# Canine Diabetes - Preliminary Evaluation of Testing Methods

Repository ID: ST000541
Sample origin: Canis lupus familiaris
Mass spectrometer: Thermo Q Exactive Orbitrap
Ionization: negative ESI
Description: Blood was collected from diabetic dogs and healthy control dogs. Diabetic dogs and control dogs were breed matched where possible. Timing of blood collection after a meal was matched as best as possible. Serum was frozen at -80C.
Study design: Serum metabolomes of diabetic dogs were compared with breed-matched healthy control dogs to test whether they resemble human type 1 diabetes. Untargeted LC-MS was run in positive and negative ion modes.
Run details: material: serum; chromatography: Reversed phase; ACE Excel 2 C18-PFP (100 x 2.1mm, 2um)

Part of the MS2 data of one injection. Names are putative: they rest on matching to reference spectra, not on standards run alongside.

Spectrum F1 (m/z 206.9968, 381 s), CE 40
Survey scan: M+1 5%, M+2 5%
71.0498 (662)[C4H7O- loss of C2O5S] 73.0289 (22) 79.9570 (999) 80.9649 (372)[HO3S- loss of C6H6O3] 83.0135 (77)[C4H3O2- loss of C2H4O4S] 85.0298 (22) 99.0449 (39) 118.9936 (45) 125.0250 (27) 127.0404 (246)[C6H7O3- loss of SO3] 140.8156 (22) 162.9830 (31) 179.0018 (28) 206.9972 (347)[C6H7O6S- precursor]
Annotation: Ion C6H7O6S-, likely [M-H]- of C6H8O6S; structure open.
Chance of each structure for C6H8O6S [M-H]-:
  furaneol sulfate, CC1=C(OS(=O)(=O)O)C(=O)C(C)O1: 0.34
  4.5-Dimethyl-3-hydroxy-2,5-dihydrofuran-2-one sulfate, CC1=C(OS(=O)(=O)O)C(=O)OC1C: 0.05
  not listed: 0.61

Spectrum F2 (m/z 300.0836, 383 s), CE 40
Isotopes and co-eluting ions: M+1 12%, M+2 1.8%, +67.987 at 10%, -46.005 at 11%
68.0136 (285)[C3H2NO-] 69.0452 (192)[C3H5N2-] 72.9926 (195)[C2HO3-] 85.0402 (214)[C3H5N2O-] 93.0456 (137)[C5H5N2-] 94.0296 (168)[C5H4NO-] 95.0250 (190)[C4H3N2O-] 97.0406 (367)[C4H5N2O-] 121.0407 (999)[C6H5N2O- loss of C5H9NO6] 138.0309 (268)[C5H4N3O2- loss of C6H10O5] 140.0470 (278)[C5H6N3O2- loss of C6H8O5] 166.0622 (341)[C7H8N3O2- loss of C4H6O5] 211.0731 (244)[C9H11N2O4- loss of C2H3NO3] 300.0849 (460)[C11H14N3O7- precursor]
Annotation: Ion formula C11H14N3O7-; adduct and structure open.

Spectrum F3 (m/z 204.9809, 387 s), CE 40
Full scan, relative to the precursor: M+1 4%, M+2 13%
79.9569 (163) 81.9387 (21) 88.9876 (122)[C2HO4- loss of C4H4O2S] 123.0098 (34) 125.0246 (999)[C6H5O3- loss of SO3] 126.0281 (24) 158.9513 (33) 204.9813 (164)[C6H5O6S- precursor]
Annotation: Ion C6H5O6S-, likely [M-H]- of C6H6O6S; structure open.
Chance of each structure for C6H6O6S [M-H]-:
  Pyrogallol-2-O-sulfate, O=S(=O)(O)Oc1c(O)cccc1O: 0.06
  4-hydroxycatechol sulfate, O=S(=O)(O)Oc1cc(O)ccc1O: 0.06
  Pyrogallol-1-O-sulphate, O=S(=O)(O)Oc1cccc(O)c1O: 0.04
  (3,4-dihydroxyphenyl) hydrogen sulfate, O=S(=O)(O)Oc1ccc(O)c(O)c1 (in silico): 0.04
  not listed: 0.80

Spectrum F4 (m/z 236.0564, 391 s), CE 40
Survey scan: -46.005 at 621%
72.9925 (893)[C2HO3- loss of C9H9NO2] 119.0503 (999)[C8H7O- loss of C3H3NO4] 175.0402 (953)[C10H7O3- loss of CH3NO2] 219.0291 (737)[C11H7O5- loss of NH3]
Annotation: Ion formula C11H10NO5-; adduct and structure open.

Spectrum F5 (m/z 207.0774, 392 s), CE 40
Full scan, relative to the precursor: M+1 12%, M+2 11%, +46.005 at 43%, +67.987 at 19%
75.0024 (65) 83.0135 (129) 88.9875 (67) 92.0874 (53) 116.0507 (59)[C8H6N- loss of C2H5NO3] 118.0664 (107)[C8H8N- loss of C2H3NO3] 118.9930 (243) 128.0504 (78)[C9H6N- loss of CH5NO3] 131.0378 (72) 144.0457 (999)[C9H6NO- loss of CH5NO2] 146.0611 (266)[C9H8NO- loss of CH3NO2] 158.8813 (53) 162.9828 (87) 190.0507 (220)[C10H8NO3- loss of NH3]
Annotation: [M-H]- of C10H12N2O3. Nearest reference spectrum Kynurenine, Nc1ccccc1C(=O)CC(N)C(=O)O; the fit is partial, so an isomer is as likely.

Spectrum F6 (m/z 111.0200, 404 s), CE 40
61.9875 (191) 65.9979 (197)[C3NO- loss of CH3NO] 67.0183 (227) 67.0297 (280)[C3H3N2- loss of CO2] 68.0136 (999)[C3H2NO- loss of HNCO] 78.9588 (137) 111.0204 (330)[C4H3N2O2- precursor]
Annotation: Ion formula C4H3N2O2-; adduct and structure open.

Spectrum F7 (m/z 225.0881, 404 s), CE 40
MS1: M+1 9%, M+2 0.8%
82.0294 (999)[C4H4NO- loss of C6H9NO3] 88.9875 (122)[C2HO4- loss of C8H12N2] 110.0247 (28) 111.0325 (26) 112.0404 (112)[C5H6NO2- loss of C5H7NO2] 114.0562 (50)[C5H8NO2- loss of C5H5NO2] 153.0671 (67)[C7H9N2O2- loss of C3H4O2] 165.0668 (23) 181.0987 (456)[C9H13N2O2- loss of CO2] 225.0876 (230)[C10H13N2O4- precursor]
Annotation: Ion C10H13N2O4-, likely [M-H]- of C10H14N2O4; structure open. Likely class: Carboxylic acids and derivatives.
Chance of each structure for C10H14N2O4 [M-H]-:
  PyroGlu-Pro, O=C1CCC(C(=O)N2CCCC2C(=O)O)N1: 0.46
  O=C(O)C1CCC(=O)N1C(=O)C1CCCN1: 0.09
  CC1NC(C(=O)N2CCCC2C(=O)O)=CO1: 0.05
  Cc1ocnc1C(=O)NC(C(=O)O)C(C)C: 0.04
  Cc1coc(C(=O)NC(C(=O)O)C(C)C)n1: 0.04
  not listed: 0.32

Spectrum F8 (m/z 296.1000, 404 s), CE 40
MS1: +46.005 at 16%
133.0155 (175) 150.0418 (999)[C5H4N5O- loss of C6H10O4] 201.8023 (87) 296.1002 (556)[C11H14N5O5- precursor]
Annotation: Ion C11H14N5O5-, likely [M-H]- of C11H15N5O5; structure open.
Chance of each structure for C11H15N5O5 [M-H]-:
  2-O-Methylguanosine, COC1C(O)C(CO)OC1n1cnc2c(=O)[nH]c(N)nc21: 0.30
  COC1OC(n2cnc3c(=O)[nH]c(N)nc32)C(O)C1OC: 0.07
  CC1(O)C(O)C(CO)OC1n1cnc2c(=O)[nH]c(N)nc21: 0.04
  Nc1nc2c(ncn2C2OC(CO)C(CO)C2O)c(=O)[nH]1: 0.04
  not listed: 0.55

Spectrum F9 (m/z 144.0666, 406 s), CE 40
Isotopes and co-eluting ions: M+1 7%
76.0973 (43) 83.0501 (52)[C5H7O- loss of CH3NO2] 87.0088 (282)[C3H3O3- loss of C3H7N] 87.9252 (46) 100.0767 (268)[C5H10NO- loss of CO2] 116.0717 (57)[C5H10NO2- loss of CO] 125.0611 (65) 126.9572 (40) 144.0665 (999)[C6H10NO3- precursor]
Annotation: Ion C6H10NO3-, likely [M-H]- of C6H11NO3; structure open.
Chance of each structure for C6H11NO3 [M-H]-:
  4-amino-2-oxohexanoic acid, CCC(N)CC(=O)C(=O)O: 0.22
  not listed: 0.78

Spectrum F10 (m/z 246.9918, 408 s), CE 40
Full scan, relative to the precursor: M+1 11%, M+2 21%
57.0414 (92) 80.9648 (854)[HO3S- loss of C8H6O4] 88.9878 (172)[C2HO4- loss of C6H6O3S] 108.0216 (999)[C6H4O2-•] 121.0297 (360)[C7H5O2- loss of CH2O5S] 123.0450 (342)[C7H7O2- loss of CO5S] 167.0357 (591)[C8H7O4- loss of SO3] 184.0018 (83) 203.0025 (141)[C7H7O5S- loss of CO2] 222.8967 (88) 229.1190 (88) 246.9918 (171)[C8H7O7S- precursor]
Annotation: Ion C8H7O7S-, likely [M-H]- of C8H8O7S; structure open.
Chance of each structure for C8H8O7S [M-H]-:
  O=C(O)COc1ccc(OS(=O)(=O)O)cc1 (in silico): 0.07
  O=C(O)Cc1cc(OS(=O)(=O)O)ccc1O (in silico): 0.03
  not listed: 0.90

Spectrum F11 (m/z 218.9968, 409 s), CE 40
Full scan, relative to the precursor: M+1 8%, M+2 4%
79.9569 (520) 80.9648 (137)[HO3S- loss of C7H6O3] 118.9665 (96) 123.0092 (21) 124.0169 (999)[C6H4O3-•] 139.0401 (306)[C7H7O3- loss of SO3] 146.9610 (41) 172.9410 (47) 203.9732 (123)[C6H4O6S-•] 218.9970 (327)[C7H7O6S- precursor]
Annotation: Ion C7H7O6S-, likely [M-H]- of C7H8O6S; structure open. Likely class: Organic sulfuric acids and derivatives.
Chance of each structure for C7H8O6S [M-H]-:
  COc1cc(OS(=O)(=O)O)ccc1O (in silico): 0.13
  (4-hydroxy-2-methoxyphenyl) hydrogen sulfate, COc1cc(O)ccc1OS(=O)(=O)O: 0.09
  2-methylpyrogallol sulfate, COc1c(O)cccc1OS(=O)(=O)O: 0.06
  not listed: 0.72

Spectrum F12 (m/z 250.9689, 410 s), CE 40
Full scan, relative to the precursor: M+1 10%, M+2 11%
79.9571 (90) 80.9652 (28) 96.9600 (39) 123.0092 (39) 148.9192 (24) 155.9892 (999)[C6H4O3S-•] 171.0119 (264)[C7H7O3S- loss of SO3] 235.9453 (163)[C6H4O6S2-•] 250.9707 (96)[C7H7O6S2- precursor]
Annotation: Ion C7H7O6S2-, likely [M-H]- of C7H8O6S2; structure open. Likely class: Organic sulfuric acids and derivatives.
